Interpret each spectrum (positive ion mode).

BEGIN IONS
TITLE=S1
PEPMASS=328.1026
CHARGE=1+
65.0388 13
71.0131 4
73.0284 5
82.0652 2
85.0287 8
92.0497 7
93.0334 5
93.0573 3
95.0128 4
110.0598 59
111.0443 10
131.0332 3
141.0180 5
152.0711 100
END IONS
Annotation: [M+H]+, C14H17NO8, O1C(Oc2ccc(NC(C)=O)cc2)C(O)C(O)C(O)C1C(=O)O, Acetaminophen glucuronide [level 2] A positional isomer or stereoisomer could give the same spectrum. Compound class: Organic oxygen compounds / Organooxygen compounds. Eluted at 630 s.
Fragment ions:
152.0711 = C8H10NO2+
141.0180 = C6H5O4+
110.0598 = C6H8NO+
95.0128 = C5H3O2+
93.0334 = C6H5O+
92.0497 = C6H6N+
85.0287 = C4H5O2+
73.0284 = C3H5O2+
71.0131 = C3H3O2+
65.0388 = C5H5+

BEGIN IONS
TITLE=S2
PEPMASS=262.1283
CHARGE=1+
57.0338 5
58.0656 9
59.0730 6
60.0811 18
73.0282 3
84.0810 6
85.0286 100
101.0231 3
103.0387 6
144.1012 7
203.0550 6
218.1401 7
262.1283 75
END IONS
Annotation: CAR 4:1;O2, C11H19NO6, [M+H]+ (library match). Eluted at 631 s.
Fragment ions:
262.1283 = C11H20NO6+ precursor
203.0550 = C8H11O6+ (C3H9N lost)
144.1012 = C7H14NO2+
103.0387 = C4H7O3+
101.0231 = C4H5O3+
85.0286 = C4H5O2+
73.0282 = C3H5O2+
60.0811 = C3H10N+
57.0338 = C3H5O+

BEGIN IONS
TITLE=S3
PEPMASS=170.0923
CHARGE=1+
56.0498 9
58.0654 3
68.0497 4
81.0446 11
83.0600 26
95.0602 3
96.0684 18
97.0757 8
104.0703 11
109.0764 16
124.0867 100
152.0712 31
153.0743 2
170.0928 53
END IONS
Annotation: Putatively 3-methylhistidine (C7H11N3O2, [M+H]+): Cn1cncc1CC(N)C(=O)O The isomer alpha-Methylhistidine (CC(N)(Cc1c[nH]cn1)C(=O)O) fits about as well. Eluted at 632 s.
Fragment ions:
170.0928 = C7H12N3O2+ precursor
124.0867 = C6H10N3+ (CH2O2 lost)
109.0764 = C6H9N2+ (CH3NO2 lost)
97.0757 = C5H9N2+ (C2H3NO2 lost)
95.0602 = C5H7N2+ (C2H5NO2 lost)
83.0600 = C4H7N2+ (C3H5NO2 lost)
81.0446 = C4H5N2+ (C3H7NO2 lost)
68.0497 = C4H6N+
56.0498 = C3H6N+

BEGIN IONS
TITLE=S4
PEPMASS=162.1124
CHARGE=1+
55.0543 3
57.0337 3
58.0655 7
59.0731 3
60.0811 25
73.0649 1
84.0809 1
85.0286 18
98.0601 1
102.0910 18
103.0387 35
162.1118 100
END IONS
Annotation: Level 2: Carnitine | C7H15NO3 | [M+H]+ | C[N+](C)(C)CC(O)CC(=O)[O-]. Belongs to Organonitrogen compounds. Eluted at 654 s.
Fragment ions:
162.1118 = C7H16NO3+ precursor
103.0387 = C4H7O3+ (C3H9N lost)
102.0910 = C5H12NO+ (C2H4O2 lost)
85.0286 = C4H5O2+ acylcarnitine marker
60.0811 = C3H10N+ protonated trimethylamine
58.0655 = C3H8N+ dimethyliminium
57.0337 = C3H5O+

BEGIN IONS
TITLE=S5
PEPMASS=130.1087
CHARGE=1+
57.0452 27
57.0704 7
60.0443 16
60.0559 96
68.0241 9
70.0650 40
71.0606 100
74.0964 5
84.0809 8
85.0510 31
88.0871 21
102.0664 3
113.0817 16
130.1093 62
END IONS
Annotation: Ion C4H12N5+; neutral C4H11N5, RDBE 2; structure open. Eluted at 655 s.
Fragment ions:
130.1093 = C4H12N5+ precursor
113.0817 = C4H9N4+ (NH3 lost)
88.0871 = C3H10N3+ (CH2N2 lost)
71.0606 = C3H7N2+ (CH5N3 lost)
57.0452 = C2H5N2+ (C2H7N3 lost)

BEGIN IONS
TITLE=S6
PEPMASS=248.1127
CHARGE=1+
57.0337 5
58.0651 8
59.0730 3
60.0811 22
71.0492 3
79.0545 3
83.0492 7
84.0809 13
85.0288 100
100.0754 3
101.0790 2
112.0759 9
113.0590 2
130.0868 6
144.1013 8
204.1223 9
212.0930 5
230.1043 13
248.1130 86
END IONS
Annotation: acylcarnitine; CAR 3:1;O2; C10H17NO6; [M+H]+. Eluted at 666 s.
Fragment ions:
248.1130 = C10H18NO6+ precursor
204.1223 = C9H18NO4+ (CO2 lost)
144.1013 = C7H14NO2+
130.0868 = C6H12NO2+
112.0759 = C6H10NO+
85.0288 = C4H5O2+
84.0809 = C5H10N+
83.0492 = C5H7O+
60.0811 = C3H10N+
58.0651 = C3H8N+
57.0337 = C3H5O+

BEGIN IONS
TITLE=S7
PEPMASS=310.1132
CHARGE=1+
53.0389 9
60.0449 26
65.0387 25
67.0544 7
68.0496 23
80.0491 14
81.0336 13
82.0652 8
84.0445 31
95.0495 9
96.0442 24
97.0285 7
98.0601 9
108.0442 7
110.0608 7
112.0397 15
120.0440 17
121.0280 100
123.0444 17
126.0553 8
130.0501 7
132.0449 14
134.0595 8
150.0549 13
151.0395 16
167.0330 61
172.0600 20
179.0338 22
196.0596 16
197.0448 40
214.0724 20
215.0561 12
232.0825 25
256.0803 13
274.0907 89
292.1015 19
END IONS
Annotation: N-acetylneuraminate, C11H19NO9, [M+H]+, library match (level 2). SMILES C1(O)CC(O)(C(=O)O)OC(C(O)C(O)CO)C1NC(C)=O The isomer Aceneuramic acid (CC(=O)NC(C(O)CC(=O)C(=O)O)C(O)C(O)C(O)CO) fits about as well. Eluted at 677 s.
Fragment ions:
232.0825 = C9H14NO6+ (C2H6O3 lost)
197.0448 = C9H9O5+
196.0596 = C9H10NO4+
179.0338 = C9H7O4+
172.0600 = C7H10NO4+
167.0330 = C8H7O4+
151.0395 = C8H7O3+
150.0549 = C8H8NO2+
132.0449 = C8H6NO+
130.0501 = C5H8NO3+
126.0553 = C6H8NO2+
123.0444 = C7H7O2+
121.0280 = C7H5O2+
120.0440 = C7H6NO+
112.0397 = C5H6NO2+
110.0608 = C6H8NO+
108.0442 = C6H6NO+
98.0601 = C5H8NO+
97.0285 = C5H5O2+
96.0442 = C5H6NO+
95.0495 = C6H7O+
84.0445 = C4H6NO+
82.0652 = C5H8N+
81.0336 = C5H5O+
80.0491 = C5H6N+
68.0496 = C4H6N+
67.0544 = C5H7+
65.0387 = C5H5+
60.0449 = C2H6NO+

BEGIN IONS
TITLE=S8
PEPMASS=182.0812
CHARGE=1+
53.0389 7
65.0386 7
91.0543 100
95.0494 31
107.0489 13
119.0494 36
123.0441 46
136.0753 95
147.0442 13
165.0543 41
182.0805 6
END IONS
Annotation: [M+H]+, C9H11NO3, NC(Cc1ccc(O)cc1)C(=O)O, Tyrosine [level 2]. (Carboxylic acids and derivatives). Eluted at 678 s.
Fragment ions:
182.0805 = C9H12NO3+ precursor
165.0543 = C9H9O3+ (NH3 lost)
147.0442 = C9H7O2+ (H2O + NH3 lost)
136.0753 = C8H10NO+ (CH2O2 lost)
123.0441 = C7H7O2+ (C2H5NO lost)
119.0494 = C8H7O+ (CH5NO2 lost)
107.0489 = C7H7O+ (C2H5NO2 lost)
95.0494 = C6H7O+ (C3H5NO2 lost)
91.0543 = C7H7+ (C2H5NO3 lost)
65.0386 = C5H5+

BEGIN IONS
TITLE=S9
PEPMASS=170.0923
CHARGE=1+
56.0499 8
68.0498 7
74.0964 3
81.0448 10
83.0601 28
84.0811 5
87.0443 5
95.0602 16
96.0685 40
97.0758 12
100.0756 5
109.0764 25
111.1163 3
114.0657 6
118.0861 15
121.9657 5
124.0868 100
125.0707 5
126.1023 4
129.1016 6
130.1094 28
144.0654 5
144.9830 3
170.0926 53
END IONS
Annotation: Level 3: C7H11N3O2 | [M+H]+ | 3-methylhistidine or isomer | Cn1cncc1CC(N)C(=O)O The isomer 1-Methyl-L-histidine (Cn1cnc(CC(N)C(=O)O)c1) fits about as well. Class: Organic acids and derivatives > Carboxylic acids and derivatives. Eluted at 692 s.
Fragment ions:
170.0926 = C7H12N3O2+ precursor
125.0707 = C6H9N2O+ (CH3NO lost)
124.0868 = C6H10N3+ (CH2O2 lost)
109.0764 = C6H9N2+ (CH3NO2 lost)
97.0758 = C5H9N2+ (C2H3NO2 lost)
95.0602 = C5H7N2+ (C2H5NO2 lost)
83.0601 = C4H7N2+ (C3H5NO2 lost)
81.0448 = C4H5N2+ (C3H7NO2 lost)
68.0498 = C4H6N+
56.0499 = C3H6N+

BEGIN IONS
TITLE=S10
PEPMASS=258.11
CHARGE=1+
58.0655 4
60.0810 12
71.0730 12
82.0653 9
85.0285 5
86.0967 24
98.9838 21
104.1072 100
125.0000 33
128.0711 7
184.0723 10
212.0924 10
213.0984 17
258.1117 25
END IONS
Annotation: Putatively Glycero-3-phosphocholine (C8H20NO6P, [M+H]+): C[N+](C)(C)CCOP(=O)([O-])OCC(O)CO. Eluted at 694 s.
Fragment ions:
258.1117 = C8H21NO6P+ precursor
125.0000 = C2H6O4P+
104.1072 = C5H14NO+
98.9838 = H4O4P+
86.0967 = C5H12N+
60.0810 = C3H10N+
58.0655 = C3H8N+

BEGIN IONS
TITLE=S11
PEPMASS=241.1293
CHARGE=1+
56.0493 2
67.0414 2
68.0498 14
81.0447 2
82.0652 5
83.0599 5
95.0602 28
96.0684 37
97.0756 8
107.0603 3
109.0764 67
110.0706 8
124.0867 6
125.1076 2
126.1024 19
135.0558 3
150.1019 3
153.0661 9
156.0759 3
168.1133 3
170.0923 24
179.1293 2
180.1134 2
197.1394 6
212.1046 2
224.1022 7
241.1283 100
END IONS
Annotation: Neutral formula C10H16N4O3 ([M+H]+); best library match Anserine, SMILES Cn1cncc1CC(N=C(O)CCN)C(=O)O. Class: Peptidomimetics. Eluted at 695 s.
Fragment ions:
241.1283 = C10H17N4O3+ precursor
224.1022 = C10H14N3O3+ (NH3 lost)
197.1394 = C9H17N4O+ (CO2 lost)
180.1134 = C9H14N3O+ (CH3NO2 lost)
179.1293 = C9H15N4+ (CH2O3 lost)
170.0923 = C7H12N3O2+ (C3H5NO lost)
168.1133 = C8H14N3O+ (C2H3NO2 lost)
153.0661 = C7H9N2O2+ (piece *C(Cc1cncn1C)C(=O)O)
150.1019 = C8H12N3+ (C2H5NO3 lost)
135.0558 = C7H7N2O+
126.1024 = C6H12N3+
124.0867 = C6H10N3+
110.0706 = C5H8N3+ histidine immonium
109.0764 = C6H9N2+
107.0603 = C6H7N2+
97.0756 = C5H9N2+ (piece *Cc1cncn1C)
95.0602 = C5H7N2+ (piece *Cc1cncn1C)
83.0599 = C4H7N2+ (piece *c1cncn1C)
82.0652 = C5H8N+
81.0447 = C4H5N2+ (piece *c1cncn1C)
68.0498 = C4H6N+
56.0493 = C3H6N+

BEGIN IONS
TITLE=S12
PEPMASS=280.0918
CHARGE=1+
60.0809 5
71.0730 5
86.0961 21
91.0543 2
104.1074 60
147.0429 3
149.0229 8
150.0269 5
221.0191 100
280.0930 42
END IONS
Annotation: C8H20NO6P, seen as [M+Na]+. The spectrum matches Glycero-3-phosphocholine, C[N+](C)(C)CCOP(=O)([O-])OCC(O)CO (MSI level 2). Eluted at 698 s.
Fragment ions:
280.0930 = C8H20NNaO6P+ precursor
221.0191 = C5H11NaO6P+ (piece *CCOP(=O)([O-])OCC(O)CO)
104.1074 = C5H14NO+ choline
86.0961 = C5H12N+
60.0809 = C3H10N+ protonated trimethylamine

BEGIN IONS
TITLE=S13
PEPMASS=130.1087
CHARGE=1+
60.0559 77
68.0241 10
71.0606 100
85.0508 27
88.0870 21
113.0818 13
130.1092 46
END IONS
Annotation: C4H12N5+ fits the precursor and fragments; [M+H]+ of C4H11N5. Structure not assigned. Eluted at 720 s.
Fragment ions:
130.1092 = C4H12N5+ precursor
113.0818 = C4H9N4+ (NH3 lost)
88.0870 = C3H10N3+ (CH2N2 lost)
71.0606 = C3H7N2+ (CH5N3 lost)

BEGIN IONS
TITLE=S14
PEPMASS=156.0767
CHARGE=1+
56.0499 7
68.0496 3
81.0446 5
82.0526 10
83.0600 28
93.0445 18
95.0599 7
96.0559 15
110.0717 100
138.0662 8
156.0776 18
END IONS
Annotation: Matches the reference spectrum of histidine. Formula C6H9N3O2, ion [M+H]+, structure NC(Cc1cnc[nH]1)C(=O)O. Eluted at 726 s.
Fragment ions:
156.0776 = C6H10N3O2+ precursor
110.0717 = C5H8N3+ histidine immonium
95.0599 = C5H7N2+ (CH3NO2 lost)
93.0445 = C5H5N2+ (CH5NO2 lost)
83.0600 = C4H7N2+ (piece *Cc1cnc[nH]1)
81.0446 = C4H5N2+ (piece *Cc1cnc[nH]1)
68.0496 = C4H6N+ (C2H4N2O2 lost)
56.0499 = C3H6N+

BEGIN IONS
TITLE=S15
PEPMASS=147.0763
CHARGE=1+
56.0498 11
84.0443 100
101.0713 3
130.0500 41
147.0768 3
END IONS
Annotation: C5H10N2O3, seen as [M+H]+. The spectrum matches Glutamine, O=C(O)C(N)CCC(=N)O (MSI level 2). Eluted at 741 s.
Fragment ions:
147.0768 = C5H11N2O3+ precursor
130.0500 = C5H8NO3+ (NH3 lost)
101.0713 = C4H9N2O+ (CH2O2 lost)
84.0443 = C4H6NO+ (CH5NO2 lost)
56.0498 = C3H6N+ (C2H5NO3 lost)

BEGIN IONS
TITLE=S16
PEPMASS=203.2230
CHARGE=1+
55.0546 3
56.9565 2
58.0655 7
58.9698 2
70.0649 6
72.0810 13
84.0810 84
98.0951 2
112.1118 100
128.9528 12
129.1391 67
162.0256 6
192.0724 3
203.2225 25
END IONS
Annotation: C10H26N4, seen as [M+H]+. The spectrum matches Spermine, C(CCNCCCN)CNCCCN (MSI level 2). Eluted at 777 s.
Fragment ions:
203.2225 = C10H27N4+ precursor
129.1391 = C7H17N2+ (piece *CCCCNCCCN)
84.0810 = C5H10N+
72.0810 = C4H10N+
70.0649 = C4H8N+
58.0655 = C3H8N+

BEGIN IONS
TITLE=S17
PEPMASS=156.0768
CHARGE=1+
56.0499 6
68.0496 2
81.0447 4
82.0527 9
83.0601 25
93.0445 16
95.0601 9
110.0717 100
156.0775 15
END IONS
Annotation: Putatively histidine (C6H9N3O2, [M+H]+): NC(Cc1cnc[nH]1)C(=O)O. Compound class: Organic acids and derivatives / Carboxylic acids and derivatives. Eluted at 804 s.
Fragment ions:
156.0775 = C6H10N3O2+ precursor
110.0717 = C5H8N3+ histidine immonium
95.0601 = C5H7N2+ (CH3NO2 lost)
93.0445 = C5H5N2+ (CH5NO2 lost)
83.0601 = C4H7N2+ (piece *Cc1cnc[nH]1)
81.0447 = C4H5N2+ (piece *Cc1cnc[nH]1)
68.0496 = C4H6N+ (C2H4N2O2 lost)
56.0499 = C3H6N+

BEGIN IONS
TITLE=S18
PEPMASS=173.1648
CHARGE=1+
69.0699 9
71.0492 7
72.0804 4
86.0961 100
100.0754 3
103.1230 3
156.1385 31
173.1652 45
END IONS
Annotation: Level 2: C9H20N2O | [M+H]+ | CCCC(=O)NCCCCCN. Eluted at 892 s.
Fragment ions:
173.1652 = C9H21N2O+ precursor
156.1385 = C9H18NO+ (NH3 lost)
103.1230 = C5H15N2+ (piece *NCCCCCN)
100.0754 = C5H10NO+ (piece *CNC(=O)CCC)
86.0961 = C5H12N+ (piece *CCCCCN)
72.0804 = C4H10N+ (piece *CCCCN)
71.0492 = C4H7O+ (piece *C(=O)CCC)
69.0699 = C5H9+

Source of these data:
Source: Homo sapiens
Acquired on: Q Exactive
Run details: material: urine; clinical group: resistant hypertension patients; extract: chloroform/methanol/water (1:3:1); smoking: NonSmoker; method: pHILIC, Q Exactive, positive mode MS/MS
Data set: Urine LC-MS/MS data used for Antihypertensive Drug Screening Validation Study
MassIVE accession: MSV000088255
